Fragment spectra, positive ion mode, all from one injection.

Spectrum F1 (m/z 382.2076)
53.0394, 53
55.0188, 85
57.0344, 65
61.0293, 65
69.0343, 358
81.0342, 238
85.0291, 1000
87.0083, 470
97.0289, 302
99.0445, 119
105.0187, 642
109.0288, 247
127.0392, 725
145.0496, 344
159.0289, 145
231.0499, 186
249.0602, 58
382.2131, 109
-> Likely formula C16H28O9 ([M+NH4]+, ion C16H32NO9+). Estimated probability 0.98. Collision energy 27.5.
Peak assignments: 159.0289 C6H7O5+; 145.0496 C6H9O4+; 127.0392 C6H7O3+; 109.0288 C6H5O2+; 105.0187 C3H5O4+; 99.0445 C5H7O2+; 97.0289 C5H5O2+; 87.0083 C3H3O3+; 85.0291 C4H5O2+; 81.0342 C5H5O+; 69.0343 C4H5O+; 61.0293 C2H5O2+; 57.0344 C3H5O+; 55.0188 C3H3O+; 53.0394 C4H5+

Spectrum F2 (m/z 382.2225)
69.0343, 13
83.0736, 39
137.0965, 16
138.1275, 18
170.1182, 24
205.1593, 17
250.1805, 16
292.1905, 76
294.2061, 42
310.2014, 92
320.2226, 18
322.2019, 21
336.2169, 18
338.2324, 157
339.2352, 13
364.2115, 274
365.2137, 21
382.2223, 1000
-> Likely formula C20H31NO6 ([M+H]+, ion C20H32NO6+). Estimated probability 0.81. Collision energy 27.5.
Peak assignments: 382.2223 precursor; 364.2115 C20H30NO5+ loss of H2O; 338.2324 C19H32NO4+ loss of CO2; 336.2169 C19H30NO4+ loss of CH2O2; 322.2019 C18H28NO4+ loss of C2H4O2; 320.2226 C19H30NO3+ loss of CH2O3; 310.2014 C17H28NO4+ loss of C3H4O2; 294.2061 C17H28NO3+ loss of C3H4O3; 292.1905 C17H26NO3+ loss of C3H6O3; 250.1805 C15H24NO2+; 205.1593 C14H21O+; 170.1182 C9H16NO2+; 138.1275 C9H16N+; 137.0965 C9H13O+; 69.0343 C4H5O+

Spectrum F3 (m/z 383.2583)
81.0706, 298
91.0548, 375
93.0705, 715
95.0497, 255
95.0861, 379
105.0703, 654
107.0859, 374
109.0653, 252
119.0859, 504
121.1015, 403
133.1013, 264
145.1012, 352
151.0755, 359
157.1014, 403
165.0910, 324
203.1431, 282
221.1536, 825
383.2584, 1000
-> Likely formula C25H34O3 ([M+H]+, ion C25H35O3+). Likely class: Prenol lipids. Estimated probability 0.74. Collision energy 27.5.
Peak assignments: 383.2584 precursor; 221.1536 C14H21O2+; 203.1431 C14H19O+; 165.0910 C10H13O2+; 157.1014 C12H13+; 151.0755 C9H11O2+; 145.1012 C11H13+; 133.1013 C10H13+; 121.1015 C9H13+; 119.0859 C9H11+; 109.0653 C7H9O+; 107.0859 C8H11+; 105.0703 C8H9+; 95.0861 C7H11+; 95.0497 C6H7O+; 93.0705 C7H9+; 91.0548 C7H7+; 81.0706 C6H9+
Chance of each structure for C25H34O3 [M+H]+: 5,6-epoxy-3-hydroxy-5,6-dihydro-12'-apo-beta-caroten-12'-al, CC(C=O)=CC=CC=C(C)C=CC=C(C)C=CC12OC1(C)CC(O)CC2(C)C 25%; CC(C=O)=CC=CC=C(C)C=CC=C(C)C=C=C1C(C)(C)CC(O)CC1(C)O 4%; CC(C=CC=C(C)C=CC1=C(C)C(=O)C(O)CC1(C)C)=CC=CC=C(C)CO (in silico) 3%; none of these 68%

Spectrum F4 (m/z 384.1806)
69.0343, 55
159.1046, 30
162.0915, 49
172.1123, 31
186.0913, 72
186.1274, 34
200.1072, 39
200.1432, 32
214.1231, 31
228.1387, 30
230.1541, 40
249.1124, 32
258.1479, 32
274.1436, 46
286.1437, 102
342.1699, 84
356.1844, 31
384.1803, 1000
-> The ion is C22H26NO5+. Estimated probability 0.99. Collision energy 27.5.
Peak assignments: 384.1803 precursor; 342.1699 C20H24NO4+ loss of C2H2O; 286.1437 C17H20NO3+ loss of C5H6O2; 274.1436 C16H20NO3+; 249.1124 C14H17O4+; 230.1541 C15H20NO+; 228.1387 C15H18NO+; 214.1231 C14H16NO+; 200.1432 C14H18N+; 200.1072 C13H14NO+; 186.1274 C13H16N+; 186.0913 C12H12NO+; 172.1123 C12H14N+; 162.0915 C10H12NO+; 159.1046 C11H13N+•; 69.0343 C4H5O+

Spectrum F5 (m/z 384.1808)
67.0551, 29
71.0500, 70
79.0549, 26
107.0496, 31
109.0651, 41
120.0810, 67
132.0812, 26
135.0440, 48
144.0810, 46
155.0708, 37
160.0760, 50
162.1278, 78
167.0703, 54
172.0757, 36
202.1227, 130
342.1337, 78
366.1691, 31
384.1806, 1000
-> The ion is C22H26NO5+. Estimated probability 1.00. Collision energy 27.5.
Peak assignments: 384.1806 precursor; 366.1691 C22H24NO4+ loss of H2O; 342.1337 C19H20NO5+ loss of C3H6; 202.1227 C13H16NO+; 172.0757 C11H10NO+; 167.0703 C9H11O3+; 162.1278 C11H16N+; 160.0760 C10H10NO+; 155.0708 C8H11O3+; 144.0810 C10H10N+; 135.0440 C8H7O2+; 132.0812 C9H10N+; 120.0810 C8H10N+; 109.0651 C7H9O+; 107.0496 C7H7O+; 79.0549 C6H7+; 71.0500 C4H7O+; 67.0551 C5H7+

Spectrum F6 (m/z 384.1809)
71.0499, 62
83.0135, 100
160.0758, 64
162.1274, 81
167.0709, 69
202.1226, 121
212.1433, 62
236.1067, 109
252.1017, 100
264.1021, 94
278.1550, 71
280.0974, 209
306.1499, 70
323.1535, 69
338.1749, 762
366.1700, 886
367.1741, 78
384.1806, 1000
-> Likely formula C22H25NO5 ([M+H]+, ion C22H26NO5+). Estimated probability 0.96. Collision energy 27.5.
Peak assignments: 384.1806 precursor; 366.1700 C22H24NO4+ loss of H2O; 338.1749 C21H24NO3+ loss of CH2O2; 306.1499 C20H20NO2+ loss of C2H6O3; 280.0974 C17H14NO3+; 278.1550 C19H20NO+; 264.1021 C17H14NO2+; 252.1017 C16H14NO2+; 236.1067 C16H14NO+; 212.1433 C15H18N+; 202.1226 C13H16NO+; 167.0709 C9H11O3+; 162.1274 C11H16N+; 160.0758 C10H10NO+; 83.0135 C4H3O2+; 71.0499 C4H7O+

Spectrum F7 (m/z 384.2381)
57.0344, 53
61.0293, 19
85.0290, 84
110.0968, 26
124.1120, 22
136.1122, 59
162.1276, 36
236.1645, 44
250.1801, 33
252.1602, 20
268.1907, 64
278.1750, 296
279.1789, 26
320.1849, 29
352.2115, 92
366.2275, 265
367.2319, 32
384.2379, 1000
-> The ion is C20H34NO6+. Estimated probability 0.98. Collision energy 27.5.
Peak assignments: 384.2379 precursor; 366.2275 C20H32NO5+ loss of H2O; 352.2115 C19H30NO5+ loss of CH4O; 320.1849 C18H26NO4+ loss of C2H8O2; 278.1750 C16H24NO3+; 268.1907 C15H26NO3+; 252.1602 C14H22NO3+; 250.1801 C15H24NO2+; 236.1645 C14H22NO2+; 162.1276 C11H16N+; 136.1122 C9H14N+; 124.1120 C8H14N+; 110.0968 C7H12N+; 85.0290 C4H5O2+; 61.0293 C2H5O2+; 57.0344 C3H5O+

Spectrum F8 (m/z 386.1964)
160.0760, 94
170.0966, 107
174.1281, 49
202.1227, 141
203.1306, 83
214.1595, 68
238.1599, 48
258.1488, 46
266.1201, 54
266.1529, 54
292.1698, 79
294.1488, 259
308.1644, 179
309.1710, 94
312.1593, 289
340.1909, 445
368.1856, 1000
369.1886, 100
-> Likely formula C22H27NO5 ([M+H]+, ion C22H28NO5+). Estimated probability 0.95. Collision energy 27.5.
Peak assignments: 368.1856 C22H26NO4+ loss of H2O; 340.1909 C21H26NO3+ loss of CH2O2; 312.1593 C19H22NO3+ loss of C3H6O2; 308.1644 C20H22NO2+ loss of C2H6O3; 294.1488 C19H20NO2+ loss of C3H8O3; 292.1698 C20H22NO+ loss of C2H6O4; 258.1488 C16H20NO2+; 238.1599 C17H20N+; 214.1595 C15H20N+; 202.1227 C13H16NO+; 174.1281 C12H16N+; 170.0966 C12H12N+; 160.0760 C10H10NO+
Chance of each structure for C22H27NO5 [M+H]+: 1',2'-Didehydrostemofoline, CCC=CC12C3CC4C5C(C)C(=C6OC(=O)C(C)=C6OC)OC5(O3)C1CCN42 33%; CC1=CC(C2OC3CCCn4c(C5CC(C)C(=O)O5)ccc4C3C2C)OC1=O 5%; Bisdehydrostemoninine, CCC1C2c3ccc(C4CC(C)C(=O)O4)n3CCCC2OC12C=C(C)C(=O)O2 5%; none of these 57%

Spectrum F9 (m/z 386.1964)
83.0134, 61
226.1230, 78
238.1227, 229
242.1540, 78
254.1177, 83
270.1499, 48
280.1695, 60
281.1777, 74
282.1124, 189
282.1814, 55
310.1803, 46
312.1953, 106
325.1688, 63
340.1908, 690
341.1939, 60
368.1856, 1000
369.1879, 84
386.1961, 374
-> Likely formula C22H27NO5 ([M+H]+, ion C22H28NO5+). Estimated probability 0.97. Collision energy 27.5.
Peak assignments: 386.1961 precursor; 368.1856 C22H26NO4+ loss of H2O; 340.1908 C21H26NO3+ loss of CH2O2; 312.1953 C20H26NO2+ loss of C2H2O3; 310.1803 C20H24NO2+ loss of C2H4O3; 282.1124 C17H16NO3+; 280.1695 C19H22NO+; 270.1499 C17H20NO2+; 254.1177 C16H16NO2+; 242.1540 C16H20NO+; 238.1227 C16H16NO+; 226.1230 C15H16NO+; 83.0134 C4H3O2+

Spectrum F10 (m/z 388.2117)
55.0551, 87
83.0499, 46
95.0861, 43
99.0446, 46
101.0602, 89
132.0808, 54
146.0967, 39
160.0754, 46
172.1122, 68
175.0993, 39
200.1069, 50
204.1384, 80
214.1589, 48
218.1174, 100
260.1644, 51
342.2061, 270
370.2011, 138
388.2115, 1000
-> Likely formula C22H29NO5 ([M+H]+, ion C22H30NO5+). Estimated probability 0.88. Collision energy 27.5.
Peak assignments: 388.2115 precursor; 370.2011 C22H28NO4+ loss of H2O; 342.2061 C21H28NO3+ loss of CH2O2; 260.1644 C16H22NO2+; 218.1174 C13H16NO2+; 214.1589 C15H20N+; 204.1384 C13H18NO+; 200.1069 C13H14NO+; 175.0993 C11H13NO+•; 172.1122 C12H14N+; 160.0754 C10H10NO+; 146.0967 C10H12N+; 132.0808 C9H10N+; 101.0602 C5H9O2+; 99.0446 C5H7O2+; 95.0861 C7H11+; 83.0499 C5H7O+; 55.0551 C4H7+

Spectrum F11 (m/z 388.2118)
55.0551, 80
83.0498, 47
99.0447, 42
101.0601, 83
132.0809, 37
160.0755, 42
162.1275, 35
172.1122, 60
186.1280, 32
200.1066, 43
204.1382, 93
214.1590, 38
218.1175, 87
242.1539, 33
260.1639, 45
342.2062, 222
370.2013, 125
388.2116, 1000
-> Likely formula C22H29NO5 ([M+H]+, ion C22H30NO5+). Estimated probability 0.88. Collision energy 27.5.
Peak assignments: 388.2116 precursor; 370.2013 C22H28NO4+ loss of H2O; 342.2062 C21H28NO3+ loss of CH2O2; 260.1639 C16H22NO2+; 242.1539 C16H20NO+; 218.1175 C13H16NO2+; 214.1590 C15H20N+; 204.1382 C13H18NO+; 200.1066 C13H14NO+; 186.1280 C13H16N+; 172.1122 C12H14N+; 162.1275 C11H16N+; 160.0755 C10H10NO+; 132.0809 C9H10N+; 101.0601 C5H9O2+; 99.0447 C5H7O2+; 83.0498 C5H7O+; 55.0551 C4H7+

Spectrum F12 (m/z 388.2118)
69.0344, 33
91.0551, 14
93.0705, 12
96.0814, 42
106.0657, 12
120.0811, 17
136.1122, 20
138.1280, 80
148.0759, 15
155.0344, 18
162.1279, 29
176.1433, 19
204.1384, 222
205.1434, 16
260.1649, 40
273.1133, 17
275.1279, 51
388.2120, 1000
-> The ion is C22H30NO5+. Estimated probability 1.00. Collision energy 27.5.
Peak assignments: 388.2120 precursor; 275.1279 C16H19O4+; 260.1649 C16H22NO2+; 204.1384 C13H18NO+; 176.1433 C12H18N+; 162.1279 C11H16N+; 155.0344 C7H7O4+; 148.0759 C9H10NO+; 138.1280 C9H16N+; 136.1122 C9H14N+; 120.0811 C8H10N+; 106.0657 C7H8N+; 96.0814 C6H10N+; 93.0705 C7H9+; 91.0551 C7H7+; 69.0344 C4H5O+

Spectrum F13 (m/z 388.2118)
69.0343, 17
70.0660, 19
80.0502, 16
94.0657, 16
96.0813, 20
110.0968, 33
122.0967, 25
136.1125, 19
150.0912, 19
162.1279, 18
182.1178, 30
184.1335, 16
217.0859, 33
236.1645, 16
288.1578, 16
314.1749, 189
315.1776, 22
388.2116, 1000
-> Likely formula C22H29NO5 ([M+H]+, ion C22H30NO5+). Estimated probability 0.97. Collision energy 27.5.
Peak assignments: 388.2116 precursor; 314.1749 C19H24NO3+ loss of C3H6O2; 236.1645 C14H22NO2+; 217.0859 C13H13O3+; 184.1335 C10H18NO2+; 182.1178 C10H16NO2+; 162.1279 C11H16N+; 150.0912 C9H12NO+; 136.1125 C9H14N+; 122.0967 C8H12N+; 110.0968 C7H12N+; 96.0813 C6H10N+; 94.0657 C6H8N+; 80.0502 C5H6N+; 70.0660 C4H8N+; 69.0343 C4H5O+

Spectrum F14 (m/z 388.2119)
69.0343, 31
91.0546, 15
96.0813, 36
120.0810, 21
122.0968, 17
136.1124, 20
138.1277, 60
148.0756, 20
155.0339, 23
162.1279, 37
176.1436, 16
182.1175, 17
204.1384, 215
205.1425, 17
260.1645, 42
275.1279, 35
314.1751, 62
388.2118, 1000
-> The ion is C22H30NO5+. Estimated probability 1.00. Collision energy 27.5.
Peak assignments: 388.2118 precursor; 314.1751 C19H24NO3+ loss of C3H6O2; 275.1279 C16H19O4+; 260.1645 C16H22NO2+; 204.1384 C13H18NO+; 182.1175 C10H16NO2+; 176.1436 C12H18N+; 162.1279 C11H16N+; 155.0339 C7H7O4+; 148.0756 C9H10NO+; 138.1277 C9H16N+; 136.1124 C9H14N+; 122.0968 C8H12N+; 120.0810 C8H10N+; 96.0813 C6H10N+; 91.0546 C7H7+; 69.0343 C4H5O+

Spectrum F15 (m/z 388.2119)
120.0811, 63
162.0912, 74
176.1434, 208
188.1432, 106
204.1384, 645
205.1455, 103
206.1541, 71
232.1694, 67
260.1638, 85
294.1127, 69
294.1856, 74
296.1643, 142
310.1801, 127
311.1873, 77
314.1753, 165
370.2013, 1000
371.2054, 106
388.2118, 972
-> Likely formula C22H29NO5 ([M+H]+, ion C22H30NO5+). Estimated probability 0.95. Collision energy 27.5.
Peak assignments: 388.2118 precursor; 370.2013 C22H28NO4+ loss of H2O; 314.1753 C19H24NO3+ loss of C3H6O2; 310.1801 C20H24NO2+ loss of C2H6O3; 296.1643 C19H22NO2+ loss of C3H8O3; 294.1856 C20H24NO+ loss of C2H6O4; 260.1638 C16H22NO2+; 232.1694 C15H22NO+; 206.1541 C13H20NO+; 205.1455 C13H19NO+•; 204.1384 C13H18NO+; 188.1432 C13H18N+; 176.1434 C12H18N+; 162.0912 C10H12NO+; 120.0811 C8H10N+
Chance of each structure for C22H29NO5 [M+H]+: Stemofoline, CCCCC12C3CC4C5C(C)C(=C6OC(=O)C(C)=C6OC)OC5(O3)C1CCN42 36%; CCCCC1CCC23C(=C(C)C(=O)C24OC(=O)C(C)=C4OC)C(=O)CCCN13 13%; none of these 51%

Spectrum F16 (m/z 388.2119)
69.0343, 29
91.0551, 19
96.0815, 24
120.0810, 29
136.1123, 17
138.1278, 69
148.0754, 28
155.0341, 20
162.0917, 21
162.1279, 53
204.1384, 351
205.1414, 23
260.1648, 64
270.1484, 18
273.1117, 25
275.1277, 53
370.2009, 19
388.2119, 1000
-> The ion is C22H30NO5+. Estimated probability 1.00. Collision energy 27.5.
Peak assignments: 388.2119 precursor; 370.2009 C22H28NO4+ loss of H2O; 275.1277 C16H19O4+; 273.1117 C16H17O4+; 270.1484 C17H20NO2+; 260.1648 C16H22NO2+; 204.1384 C13H18NO+; 162.1279 C11H16N+; 162.0917 C10H12NO+; 155.0341 C7H7O4+; 148.0754 C9H10NO+; 138.1278 C9H16N+; 136.1123 C9H14N+; 120.0810 C8H10N+; 96.0815 C6H10N+; 91.0551 C7H7+; 69.0343 C4H5O+

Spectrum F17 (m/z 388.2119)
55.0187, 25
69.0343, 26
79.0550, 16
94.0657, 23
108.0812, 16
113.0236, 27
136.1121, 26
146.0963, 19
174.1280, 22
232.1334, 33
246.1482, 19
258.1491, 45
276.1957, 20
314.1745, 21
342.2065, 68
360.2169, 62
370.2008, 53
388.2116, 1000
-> The ion is C22H30NO5+. Estimated probability 1.00. Collision energy 27.5.
Peak assignments: 388.2116 precursor; 370.2008 C22H28NO4+ loss of H2O; 360.2169 C21H30NO4+ loss of CO; 342.2065 C21H28NO3+ loss of CH2O2; 314.1745 C19H24NO3+ loss of C3H6O2; 276.1957 C17H26NO2+; 258.1491 C16H20NO2+; 246.1482 C15H20NO2+; 232.1334 C14H18NO2+; 174.1280 C12H16N+; 146.0963 C10H12N+; 136.1121 C9H14N+; 113.0236 C5H5O3+; 108.0812 C7H10N+; 94.0657 C6H8N+; 79.0550 C6H7+; 69.0343 C4H5O+; 55.0187 C3H3O+

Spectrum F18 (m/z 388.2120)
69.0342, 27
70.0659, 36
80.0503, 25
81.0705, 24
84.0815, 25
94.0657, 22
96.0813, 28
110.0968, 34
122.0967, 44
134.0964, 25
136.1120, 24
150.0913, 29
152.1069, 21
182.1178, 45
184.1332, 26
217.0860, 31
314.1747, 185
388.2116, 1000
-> Likely formula C22H29NO5 ([M+H]+, ion C22H30NO5+). Estimated probability 0.98. Collision energy 27.5.
Peak assignments: 388.2116 precursor; 314.1747 C19H24NO3+ loss of C3H6O2; 217.0860 C13H13O3+; 184.1332 C10H18NO2+; 182.1178 C10H16NO2+; 152.1069 C9H14NO+; 150.0913 C9H12NO+; 136.1120 C9H14N+; 134.0964 C9H12N+; 122.0967 C8H12N+; 110.0968 C7H12N+; 96.0813 C6H10N+; 94.0657 C6H8N+; 84.0815 C5H10N+; 81.0705 C6H9+; 80.0503 C5H6N+; 70.0659 C4H8N+; 69.0342 C4H5O+

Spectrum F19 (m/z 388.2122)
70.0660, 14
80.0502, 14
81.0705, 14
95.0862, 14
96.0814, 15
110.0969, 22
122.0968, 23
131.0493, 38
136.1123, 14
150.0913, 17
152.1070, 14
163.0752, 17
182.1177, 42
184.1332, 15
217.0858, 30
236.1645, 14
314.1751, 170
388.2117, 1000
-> The ion is C22H30NO5+. Estimated probability 1.00. Collision energy 27.5.
Peak assignments: 388.2117 precursor; 314.1751 C19H24NO3+ loss of C3H6O2; 236.1645 C14H22NO2+; 217.0858 C13H13O3+; 184.1332 C10H18NO2+; 182.1177 C10H16NO2+; 163.0752 C10H11O2+; 152.1070 C9H14NO+; 150.0913 C9H12NO+; 136.1123 C9H14N+; 131.0493 C9H7O+; 122.0968 C8H12N+; 110.0969 C7H12N+; 96.0814 C6H10N+; 95.0862 C7H11+; 81.0705 C6H9+; 80.0502 C5H6N+; 70.0660 C4H8N+

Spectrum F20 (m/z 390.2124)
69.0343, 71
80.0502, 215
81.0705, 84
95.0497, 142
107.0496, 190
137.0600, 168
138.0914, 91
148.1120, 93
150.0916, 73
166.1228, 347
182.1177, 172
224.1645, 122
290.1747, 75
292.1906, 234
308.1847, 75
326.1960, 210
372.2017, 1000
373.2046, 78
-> Likely formula C18H31NO8 ([M+H]+, ion C18H32NO8+). Estimated probability 0.91. Collision energy 27.5.
Peak assignments: 372.2017 C18H30NO7+ loss of H2O; 326.1960 C17H28NO5+ loss of CH2O2 + H2O; 308.1847 C17H26NO4+ loss of CH6O4; 292.1906 C17H26NO3+ loss of CH6O5; 290.1747 C17H24NO3+; 224.1645 C13H22NO2+; 182.1177 C10H16NO2+; 166.1228 C10H16NO+; 150.0916 C9H12NO+; 148.1120 C10H14N+; 138.0914 C8H12NO+; 137.0600 C8H9O2+; 107.0496 C7H7O+; 95.0497 C6H7O+; 81.0705 C6H9+; 80.0502 C5H6N+; 69.0343 C4H5O+

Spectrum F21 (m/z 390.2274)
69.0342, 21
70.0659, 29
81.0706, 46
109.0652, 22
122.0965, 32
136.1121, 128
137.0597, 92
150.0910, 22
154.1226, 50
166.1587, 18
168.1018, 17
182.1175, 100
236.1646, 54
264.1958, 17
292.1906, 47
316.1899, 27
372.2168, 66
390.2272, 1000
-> The ion is C22H32NO5+. Likely class: Stemona alkaloids. Estimated probability 1.00. Collision energy 27.5.
Peak assignments: 390.2272 precursor; 372.2168 C22H30NO4+ loss of H2O; 316.1899 C19H26NO3+ loss of C3H6O2; 292.1906 C17H26NO3+ loss of C5H6O2; 264.1958 C16H26NO2+; 236.1646 C14H22NO2+; 182.1175 C10H16NO2+; 168.1018 C9H14NO2+; 166.1587 C11H20N+; 154.1226 C9H16NO+; 150.0910 C9H12NO+; 137.0597 C8H9O2+; 136.1121 C9H14N+; 122.0965 C8H12N+; 109.0652 C7H9O+; 81.0706 C6H9+; 70.0659 C4H8N+; 69.0342 C4H5O+

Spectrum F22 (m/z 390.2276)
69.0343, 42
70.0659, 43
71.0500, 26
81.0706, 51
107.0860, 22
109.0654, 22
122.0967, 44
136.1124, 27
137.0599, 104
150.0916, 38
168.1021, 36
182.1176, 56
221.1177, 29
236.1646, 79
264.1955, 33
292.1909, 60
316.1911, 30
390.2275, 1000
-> [M+H]+ of C22H31NO5; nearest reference C12CCC(C3CC(C)C(=O)O3)N1CCCC1OC(C3C=C(C)C(=O)O3)C(C)C12, or a close isomer. Collision energy 27.5.
Peak assignments: 390.2275 precursor; 316.1911 C19H26NO3+ loss of C3H6O2; 292.1909 C17H26NO3+ loss of C5H6O2; 264.1955 C16H26NO2+; 236.1646 C14H22NO2+; 221.1177 C13H17O3+; 182.1176 C10H16NO2+; 168.1021 C9H14NO2+; 137.0599 C8H9O2+; 107.0860 C8H11+; 81.0706 C6H9+; 71.0500 C4H7O+; 70.0659 C4H8N+; 69.0343 C4H5O+

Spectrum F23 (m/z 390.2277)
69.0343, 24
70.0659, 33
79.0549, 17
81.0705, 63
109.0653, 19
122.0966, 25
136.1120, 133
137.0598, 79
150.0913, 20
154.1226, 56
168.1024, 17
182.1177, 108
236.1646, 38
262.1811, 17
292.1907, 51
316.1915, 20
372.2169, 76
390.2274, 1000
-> The ion is C22H32NO5+. Likely class: Stemona alkaloids. Estimated probability 1.00. Collision energy 27.5.
Peak assignments: 390.2274 precursor; 372.2169 C22H30NO4+ loss of H2O; 316.1915 C19H26NO3+ loss of C3H6O2; 292.1907 C17H26NO3+ loss of C5H6O2; 262.1811 C16H24NO2+; 236.1646 C14H22NO2+; 182.1177 C10H16NO2+; 168.1024 C9H14NO2+; 154.1226 C9H16NO+; 150.0913 C9H12NO+; 137.0598 C8H9O2+; 136.1120 C9H14N+; 122.0966 C8H12N+; 109.0653 C7H9O+; 81.0705 C6H9+; 79.0549 C6H7+; 70.0659 C4H8N+; 69.0343 C4H5O+

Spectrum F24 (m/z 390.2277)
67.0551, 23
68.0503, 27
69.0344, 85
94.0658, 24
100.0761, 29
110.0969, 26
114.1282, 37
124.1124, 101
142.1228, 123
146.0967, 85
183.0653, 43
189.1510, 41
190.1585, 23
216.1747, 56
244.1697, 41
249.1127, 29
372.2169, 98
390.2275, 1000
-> The ion is C22H32NO5+. Estimated probability 1.00. Collision energy 27.5.
Peak assignments: 390.2275 precursor; 372.2169 C22H30NO4+ loss of H2O; 249.1127 C14H17O4+; 244.1697 C16H22NO+; 216.1747 C15H22N+; 190.1585 C13H20N+; 189.1510 C13H19N+•; 183.0653 C9H11O4+; 146.0967 C10H12N+; 142.1228 C8H16NO+; 124.1124 C8H14N+; 114.1282 C7H16N+; 110.0969 C7H12N+; 100.0761 C5H10NO+; 94.0658 C6H8N+; 69.0344 C4H5O+; 68.0503 C4H6N+; 67.0551 C5H7+

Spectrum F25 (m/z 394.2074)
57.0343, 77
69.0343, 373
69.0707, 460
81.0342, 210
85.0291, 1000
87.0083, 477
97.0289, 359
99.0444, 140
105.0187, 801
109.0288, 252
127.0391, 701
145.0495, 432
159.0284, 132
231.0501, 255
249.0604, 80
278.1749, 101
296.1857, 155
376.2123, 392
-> Likely formula C17H28O9 ([M+NH4]+, ion C17H32NO9+). Estimated probability 0.97. Collision energy 27.5.
Peak assignments: 296.1857 C16H26NO4+ loss of CH6O5; 278.1749 C16H24NO3+; 249.0604 C9H13O8+; 159.0284 C6H7O5+; 145.0495 C6H9O4+; 127.0391 C6H7O3+; 109.0288 C6H5O2+; 105.0187 C3H5O4+; 99.0444 C5H7O2+; 97.0289 C5H5O2+; 87.0083 C3H3O3+; 85.0291 C4H5O2+; 81.0342 C5H5O+; 69.0707 C5H9+; 69.0343 C4H5O+; 57.0343 C3H5O+
Chance of each structure for C17H28O9 [M+NH4]+: C=CCCCCCCOC1OC(COC(=O)CC(=O)O)C(O)C(O)C1O (in silico) 14%; none of these 86%

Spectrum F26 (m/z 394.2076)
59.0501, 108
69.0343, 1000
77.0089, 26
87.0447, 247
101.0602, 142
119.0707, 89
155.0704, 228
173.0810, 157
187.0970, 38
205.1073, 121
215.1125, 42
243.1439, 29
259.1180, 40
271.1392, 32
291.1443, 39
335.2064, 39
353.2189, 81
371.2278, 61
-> Likely formula C17H28O9 ([M+NH4]+, ion C17H32NO9+). Likely class: Carboxylic acids and derivatives. Estimated probability 0.95. Collision energy 27.5.
Peak assignments: 259.1180 C12H19O6+; 205.1073 C9H17O5+; 173.0810 C8H13O4+; 155.0704 C8H11O3+; 119.0707 C5H11O3+; 101.0602 C5H9O2+; 87.0447 C4H7O2+; 69.0343 C4H5O+; 59.0501 C3H7O+
Chance of each structure for C17H28O9 [M+NH4]+: COC(=O)CC(C)OC(=O)CC(C)OC(=O)CC(C)OC(=O)CC(C)O (in silico) 18%; none of these 82%

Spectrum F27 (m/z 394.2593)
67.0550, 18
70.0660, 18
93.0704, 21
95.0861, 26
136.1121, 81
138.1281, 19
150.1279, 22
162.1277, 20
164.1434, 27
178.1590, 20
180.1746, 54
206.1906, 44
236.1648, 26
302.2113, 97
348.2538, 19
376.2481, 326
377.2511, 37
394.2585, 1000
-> The ion is C22H36NO5+. Estimated probability 1.00. Collision energy 27.5.
Peak assignments: 394.2585 precursor; 376.2481 C22H34NO4+ loss of H2O; 348.2538 C21H34NO3+ loss of CH2O2; 302.2113 C19H28NO2+ loss of C3H8O3; 236.1648 C14H22NO2+; 206.1906 C14H24N+; 180.1746 C12H22N+; 178.1590 C12H20N+; 164.1434 C11H18N+; 162.1277 C11H16N+; 150.1279 C10H16N+; 138.1281 C9H16N+; 136.1121 C9H14N+; 95.0861 C7H11+; 93.0704 C7H9+; 70.0660 C4H8N+; 67.0550 C5H7+

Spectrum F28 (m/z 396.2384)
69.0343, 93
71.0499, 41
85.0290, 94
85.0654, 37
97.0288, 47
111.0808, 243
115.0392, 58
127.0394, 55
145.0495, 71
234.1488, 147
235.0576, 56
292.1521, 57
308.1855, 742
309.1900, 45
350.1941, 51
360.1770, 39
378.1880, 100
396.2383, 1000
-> Likely formula C21H33NO6 ([M+H]+, ion C21H34NO6+). Estimated probability 0.83. Collision energy 27.5.
Peak assignments: 396.2383 precursor; 308.1855 C17H26NO4+ loss of C4H8O2; 234.1488 C14H20NO2+; 145.0495 C6H9O4+; 127.0394 C6H7O3+; 115.0392 C5H7O3+; 111.0808 C7H11O+; 97.0288 C5H5O2+; 85.0654 C5H9O+; 85.0290 C4H5O2+; 71.0499 C4H7O+; 69.0343 C4H5O+

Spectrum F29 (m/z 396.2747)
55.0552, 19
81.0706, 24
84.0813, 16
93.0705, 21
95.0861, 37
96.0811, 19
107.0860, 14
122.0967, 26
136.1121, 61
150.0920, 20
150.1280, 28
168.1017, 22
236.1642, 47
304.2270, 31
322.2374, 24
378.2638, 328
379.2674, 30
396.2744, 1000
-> Likely formula C22H37NO5 ([M+H]+, ion C22H38NO5+). Estimated probability 0.98. Collision energy 27.5.
Peak assignments: 396.2744 precursor; 378.2638 C22H36NO4+ loss of H2O; 322.2374 C19H32NO3+ loss of C3H6O2; 304.2270 C19H30NO2+ loss of C3H8O3; 236.1642 C14H22NO2+; 168.1017 C9H14NO2+; 150.1280 C10H16N+; 150.0920 C9H12NO+; 136.1121 C9H14N+; 122.0967 C8H12N+; 107.0860 C8H11+; 96.0811 C6H10N+; 95.0861 C7H11+; 93.0705 C7H9+; 84.0813 C5H10N+; 81.0706 C6H9+; 55.0552 C4H7+

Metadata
Species named by the depositors: Stemona japonica
Mass spectrometer: Q Exactive
Data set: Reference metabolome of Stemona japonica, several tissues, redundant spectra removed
